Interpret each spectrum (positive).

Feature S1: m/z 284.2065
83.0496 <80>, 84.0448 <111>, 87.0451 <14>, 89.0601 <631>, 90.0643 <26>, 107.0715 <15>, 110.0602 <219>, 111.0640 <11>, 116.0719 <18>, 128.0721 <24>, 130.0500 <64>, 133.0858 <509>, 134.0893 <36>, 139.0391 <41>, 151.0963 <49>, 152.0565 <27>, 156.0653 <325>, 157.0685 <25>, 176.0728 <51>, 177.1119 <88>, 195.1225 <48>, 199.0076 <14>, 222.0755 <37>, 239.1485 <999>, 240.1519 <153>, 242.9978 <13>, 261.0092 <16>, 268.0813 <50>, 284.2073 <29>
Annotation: The ion is C12H30NO6+. Class: Organooxygen compounds. Estimated probability 0.98. Retention 39 s.
Peak assignments: 284.2073 precursor; 239.1485 C10H23O6+ loss of C2H7N; 195.1225 C8H19O5+ loss of C4H11NO; 151.0963 C6H15O4+ loss of C6H15NO2; 89.0601 C4H9O2+ loss of C8H21NO4; 83.0496 C5H7O+

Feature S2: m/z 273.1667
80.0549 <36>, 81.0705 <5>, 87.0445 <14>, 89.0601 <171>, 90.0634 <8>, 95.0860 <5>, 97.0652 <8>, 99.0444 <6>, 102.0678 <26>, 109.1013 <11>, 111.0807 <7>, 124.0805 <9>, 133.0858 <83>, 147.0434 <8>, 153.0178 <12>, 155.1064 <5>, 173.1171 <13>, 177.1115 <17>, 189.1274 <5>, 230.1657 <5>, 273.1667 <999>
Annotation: Likely formula C12H26O5 ([M+Na]+, ion C12H26NaO5+). Class: Organooxygen compounds. This ion alone may not settle the call. Estimated probability 0.93. Retention 148 s.
Peak assignments: 273.1667 precursor; 177.1115 C8H17O4+ loss of C4H9NaO; 173.1171 C9H17O3+ loss of C3H9NaO2; 109.1013 C8H13+ loss of C4H13NaO5; 97.0652 C6H9O+ loss of C6H17NaO4; 89.0601 C4H9O2+ loss of C8H17NaO3; 87.0445 C4H7O2+ loss of C8H19NaO3

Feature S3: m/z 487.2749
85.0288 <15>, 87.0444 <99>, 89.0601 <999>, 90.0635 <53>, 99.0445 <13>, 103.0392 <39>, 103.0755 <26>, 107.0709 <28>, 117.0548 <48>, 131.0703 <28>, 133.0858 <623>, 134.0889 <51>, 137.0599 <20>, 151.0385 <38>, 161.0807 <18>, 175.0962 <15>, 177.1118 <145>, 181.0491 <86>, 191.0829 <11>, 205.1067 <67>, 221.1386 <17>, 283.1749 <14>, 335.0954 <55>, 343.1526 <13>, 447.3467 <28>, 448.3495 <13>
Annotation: Likely formula C21H42O12 ([M+H]+, ion C21H43O12+). Class: Carboxylic acids and derivatives. Estimated probability 0.96. Retention 153 s.
Possible structures for C21H42O12 [M+H]+ (probability): 0.20 O=C(O)CCOCCOCCOCCOCCOCCOCCOCCOCCOCCO; 0.09 COC(=O)COCCOCCOCCOCCOCCOCCOCCOCCOCCO; 0.06 O=COCCOCCOCCOCCOCCOCCOCCOCCOCCOCCO (in silico); 0.65 something else
Peak assignments: 205.1067 C9H17O5+; 181.0491 C9H9O4+; 177.1118 C8H17O4+; 117.0548 C5H9O3+; 89.0601 C4H9O2+; 87.0444 C4H7O2+

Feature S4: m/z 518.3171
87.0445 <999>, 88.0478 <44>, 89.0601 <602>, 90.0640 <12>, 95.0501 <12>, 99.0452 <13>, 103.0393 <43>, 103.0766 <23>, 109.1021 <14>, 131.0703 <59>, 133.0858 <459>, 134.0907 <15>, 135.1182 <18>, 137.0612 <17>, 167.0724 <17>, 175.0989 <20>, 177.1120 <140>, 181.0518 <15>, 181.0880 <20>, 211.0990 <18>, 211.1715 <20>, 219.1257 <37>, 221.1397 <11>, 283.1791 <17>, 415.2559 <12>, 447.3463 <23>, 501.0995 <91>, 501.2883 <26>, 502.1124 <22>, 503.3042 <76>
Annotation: Likely formula C22H44O12 ([M+NH4]+, ion C22H48NO12+). Class: Carboxylic acids and derivatives. Estimated probability 0.97. Retention 161 s.
Possible structures for C22H44O12 [M+NH4]+ (probability): 0.21 CC(=O)OCCOCCOCCOCCOCCOCCOCCOCCOCCOCCO (in silico); 0.03 COC(=O)CCOCCOCCOCCOCCOCCOCCOCCOCCOCCO; 0.76 something else
Peak assignments: 177.1120 C8H17O4+; 131.0703 C6H11O3+; 103.0393 C4H7O3+; 89.0601 C4H9O2+; 87.0445 C4H7O2+

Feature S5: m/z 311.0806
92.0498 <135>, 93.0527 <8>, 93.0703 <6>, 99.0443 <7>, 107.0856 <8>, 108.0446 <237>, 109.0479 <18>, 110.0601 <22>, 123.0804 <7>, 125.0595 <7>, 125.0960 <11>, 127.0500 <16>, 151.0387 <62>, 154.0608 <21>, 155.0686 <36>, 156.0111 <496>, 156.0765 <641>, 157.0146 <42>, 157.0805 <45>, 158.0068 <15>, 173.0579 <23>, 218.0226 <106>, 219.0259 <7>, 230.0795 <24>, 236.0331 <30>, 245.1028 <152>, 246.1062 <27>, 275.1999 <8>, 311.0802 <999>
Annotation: Level 2: Sulfadimethoxine | C12H14N4O4S | [M+H]+ | COc1cc(NS(=O)(=O)c2ccc(N)cc2)nc(OC)n1 Ambiguous: Sulfadoxine (COc1ncnc(NS(=O)(=O)c2ccc(N)cc2)c1OC) fits too. Compound class: Benzene and substituted derivatives. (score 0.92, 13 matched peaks). Retention 191 s.
Peak assignments: 311.0802 precursor; 245.1028 C12H13N4O2+ loss of H2O2S; 218.0226 C6H8N3O4S+ loss of C6H7N; 156.0765 C6H10N3O2+ loss of C6H5NO2S; 156.0111 C6H6NO2S+ loss of C6H9N3O2; 154.0608 C6H8N3O2+ loss of C6H7NO2S; 127.0500 C5H7N2O2+ loss of C7H8N2O2S; 110.0601 C6H8NO+; 108.0446 C6H6NO+; 92.0498 C6H6N+

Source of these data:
Listed for the study as a whole: Homo sapiens, environmental samples
MS platform: Orbitrap (Q-Exactive)
Study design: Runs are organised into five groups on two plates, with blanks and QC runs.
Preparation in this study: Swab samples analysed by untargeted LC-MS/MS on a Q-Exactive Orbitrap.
Run details: material: swab
MassIVE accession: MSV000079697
